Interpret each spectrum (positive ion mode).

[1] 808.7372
m/z: 88.1130, relInt: 24
m/z: 184.0715, relInt: 2
m/z: 467.4123, relInt: 1
m/z: 495.4516, relInt: 1
m/z: 521.4527, relInt: 3
m/z: 523.4686, relInt: 5, ann: C33H63O4+
m/z: 535.3303, relInt: 1
m/z: 535.4380, relInt: 1
m/z: 549.4877, relInt: 6, ann: C35H65O4+
m/z: 551.5010, relInt: 6, ann: C35H67O4+
m/z: 575.5093, relInt: 1
m/z: 577.5175, relInt: 27, ann: C37H69O4+
m/z: 579.5239, relInt: 1
m/z: 605.5444, relInt: 2
m/z: 625.5311, relInt: 1
m/z: 749.5062, relInt: 2
m/z: 757.5782, relInt: 1
m/z: 773.6016, relInt: 1
m/z: 773.6406, relInt: 2
m/z: 791.6697, relInt: 2
m/z: 808.7271, relInt: 100
What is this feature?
Composition C50H98NO6+; not identified further. Likely class: Glycerolipids. Confidence 0.96. Eluted at 575 s.

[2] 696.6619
m/z: 369.3520, relInt: 100, ann: C27H45+
m/z: 397.3901, relInt: 5
m/z: 581.5450, relInt: 6
m/z: 696.6694, relInt: 27, ann: C47H86NO2+ (precursor)
Which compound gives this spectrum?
[M+NH4]+ of CE 20:1, C47H82O2 (rule-based lipid annotation). Double-bond position and branching are not determined. Eluted at 682 s.

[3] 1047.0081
m/z: 577.5204, relInt: 2, ann: C37H69O4+
m/z: 605.5535, relInt: 1, ann: C39H73O4+
m/z: 633.5821, relInt: 2, ann: C41H77O4+
m/z: 661.6127, relInt: 16, ann: C43H81O4+
m/z: 689.6426, relInt: 16
m/z: 717.6782, relInt: 2, ann: C47H89O4+
m/z: 745.7083, relInt: 2
m/z: 747.7222, relInt: 16, ann: C49H95O4+
m/z: 773.7311, relInt: 3
m/z: 1043.6267, relInt: 1
m/z: 1046.9974, relInt: 100, ann: C67H132NO6+ (precursor)
What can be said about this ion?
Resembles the [M+NH4]+ spectrum of TG 60:1 (m/z 990.9423); the precursor differs by +C4H8. So [M+NH4]+ of C67H128O6. The formula is firmer than the structure. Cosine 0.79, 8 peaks. Eluted at 762 s.

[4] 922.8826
m/z: 369.3513, relInt: 8, ann: C27H45+
m/z: 509.4579, relInt: 4, ann: C32H61O4+
m/z: 523.4555, relInt: 2
m/z: 523.4708, relInt: 5, ann: C33H63O4+
m/z: 537.4835, relInt: 3
m/z: 537.5088, relInt: 2
m/z: 551.4978, relInt: 15
m/z: 579.5245, relInt: 2
m/z: 621.5677, relInt: 7
m/z: 623.5594, relInt: 2, ann: C39H75O5+
m/z: 623.5905, relInt: 3
m/z: 649.4988, relInt: 2
m/z: 649.6152, relInt: 29, ann: C42H81O4+
m/z: 649.6561, relInt: 1
m/z: 649.6841, relInt: 2, ann: C44H89O2+
m/z: 651.6049, relInt: 23
m/z: 663.5976, relInt: 2
m/z: 663.6301, relInt: 5, ann: C43H83O4+
m/z: 677.6496, relInt: 8, ann: C44H85O4+
m/z: 862.6172, relInt: 3
m/z: 905.7751, relInt: 3
m/z: 922.8729, relInt: 100, ann: C58H116NO6+ (precursor)
Which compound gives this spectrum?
Composition C58H116NO6+; not identified further. Likely class: Glycerolipids. Confidence 0.92. Eluted at 690 s.

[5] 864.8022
m/z: 88.1133, relInt: 34
m/z: 521.4555, relInt: 4, ann: C33H61O4+
m/z: 523.4748, relInt: 3, ann: C33H63O4+
m/z: 547.4725, relInt: 4
m/z: 549.4874, relInt: 5, ann: C35H65O4+
m/z: 551.4977, relInt: 10
m/z: 575.5021, relInt: 6
m/z: 577.5207, relInt: 23, ann: C37H69O4+
m/z: 579.5406, relInt: 1
m/z: 583.4698, relInt: 2
m/z: 584.4790, relInt: 1
m/z: 603.5319, relInt: 3
m/z: 605.5507, relInt: 3, ann: C39H73O4+
m/z: 622.4825, relInt: 2
m/z: 847.7306, relInt: 4
m/z: 861.9604, relInt: 2
m/z: 864.7963, relInt: 100, ann: C54H106NO6+ (precursor)
What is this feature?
Composition C54H106NO6+; not identified further. Likely class: Glycerolipids. Confidence 0.98. Eluted at 608 s.

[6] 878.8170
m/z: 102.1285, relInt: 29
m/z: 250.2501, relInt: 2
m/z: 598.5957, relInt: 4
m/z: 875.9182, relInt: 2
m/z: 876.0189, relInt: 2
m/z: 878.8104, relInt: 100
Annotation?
Composition C55H108NO6+; not identified further. Confidence 0.92. Eluted at 608 s.

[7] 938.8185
m/z: 269.2307, relInt: 1
m/z: 287.2405, relInt: 1
m/z: 313.2551, relInt: 1
m/z: 577.5162, relInt: 3, ann: C37H69O4+
m/z: 591.5347, relInt: 14, ann: C38H71O4+
m/z: 593.5483, relInt: 1
m/z: 599.4961, relInt: 1
m/z: 617.5508, relInt: 10, ann: C40H73O4+
m/z: 619.5695, relInt: 1, ann: C40H75O4+
m/z: 623.5147, relInt: 1
m/z: 639.5314, relInt: 4, ann: C42H71O4+
m/z: 641.5450, relInt: 1
m/z: 651.5425, relInt: 3
m/z: 855.7444, relInt: 1
m/z: 856.7462, relInt: 26, ann: C54H98NO6+ loss of C6H10
m/z: 920.8741, relInt: 2
m/z: 921.7933, relInt: 6, ann: C60H105O6+ loss of NH3
m/z: 938.8190, relInt: 100, ann: C60H108NO6+ (precursor)
Which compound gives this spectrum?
Composition C60H108NO6+; not identified further. Confidence 0.99. Eluted at 634 s.

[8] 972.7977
m/z: 88.1142, relInt: 1
m/z: 116.1427, relInt: 1, ann: C7H18N+
m/z: 119.0843, relInt: 1
m/z: 311.2324, relInt: 1
m/z: 313.2636, relInt: 1
m/z: 313.2863, relInt: 1
m/z: 339.2911, relInt: 1, ann: C21H39O3+
m/z: 599.4995, relInt: 1, ann: C39H67O4+
m/z: 623.5019, relInt: 2, ann: C41H67O4+
m/z: 625.5201, relInt: 12, ann: C41H69O4+
m/z: 627.5316, relInt: 11, ann: C41H71O4+
m/z: 649.5090, relInt: 2
m/z: 651.5388, relInt: 6, ann: C43H71O4+
m/z: 653.5599, relInt: 1
m/z: 673.5157, relInt: 2, ann: C45H69O4+
m/z: 673.5725, relInt: 1, ann: C43H77O5+
m/z: 675.5352, relInt: 1, ann: C45H71O4+
m/z: 699.5352, relInt: 3, ann: C47H71O4+
m/z: 867.8425, relInt: 1
m/z: 955.7731, relInt: 5, ann: C63H103O6+ loss of NH3
m/z: 969.7114, relInt: 1
m/z: 972.8024, relInt: 100, ann: C63H106NO6+ (precursor)
Annotation?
Lipid: TG 60:10 (C63H102O6, [M+NH4]+). Only the total of carbons and double bonds is known. Eluted at 614 s.

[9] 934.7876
m/z: 264.2654, relInt: 1
m/z: 311.2352, relInt: 2, ann: C22H31O+
m/z: 575.5059, relInt: 1, ann: C37H67O4+
m/z: 587.5043, relInt: 2, ann: C38H67O4+
m/z: 589.5197, relInt: 22, ann: C38H69O4+
m/z: 606.6111, relInt: 1
m/z: 612.6017, relInt: 1
m/z: 612.6154, relInt: 1
m/z: 613.5189, relInt: 4, ann: C40H69O4+
m/z: 635.5096, relInt: 2
m/z: 637.5110, relInt: 3
m/z: 647.4996, relInt: 3, ann: C43H67O4+
m/z: 647.5204, relInt: 1, ann: C40H71O6+
m/z: 649.5185, relInt: 1, ann: C43H69O4+
m/z: 852.6953, relInt: 3
m/z: 852.7330, relInt: 2
m/z: 916.8430, relInt: 11
m/z: 917.7364, relInt: 1
m/z: 917.7645, relInt: 2, ann: C60H101O6+ loss of NH3
m/z: 917.7873, relInt: 2
m/z: 931.8088, relInt: 1
m/z: 934.7888, relInt: 100, ann: C60H104NO6+ (precursor)
Identity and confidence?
Ion C60H104NO6+, likely [M+NH4]+ of C60H100O6; structure open. Likely class: Glycerolipids. Confidence 0.96. Eluted at 614 s.

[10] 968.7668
m/z: 203.1791, relInt: 1
m/z: 269.2271, relInt: 1, ann: C20H29+
m/z: 311.2377, relInt: 1, ann: C22H31O+
m/z: 337.2747, relInt: 2, ann: C21H37O3+
m/z: 339.2906, relInt: 1, ann: C21H39O3+
m/z: 621.4911, relInt: 2, ann: C41H65O4+
m/z: 623.5046, relInt: 15, ann: C41H67O4+
m/z: 647.5023, relInt: 13, ann: C43H67O4+
m/z: 649.5195, relInt: 4, ann: C43H69O4+
m/z: 669.4855, relInt: 1
m/z: 671.5012, relInt: 3, ann: C45H67O4+
m/z: 951.7500, relInt: 5, ann: C63H99O6+ loss of NH3
m/z: 968.7708, relInt: 100, ann: C63H102NO6+ (precursor)
What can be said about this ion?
[M+NH4]+ of TG 60:12, C63H98O6 (rule-based lipid annotation). Sum composition; the individual chains are not resolved. Eluted at 594 s.

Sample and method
Organism listed for the study: Homo sapiens
Title: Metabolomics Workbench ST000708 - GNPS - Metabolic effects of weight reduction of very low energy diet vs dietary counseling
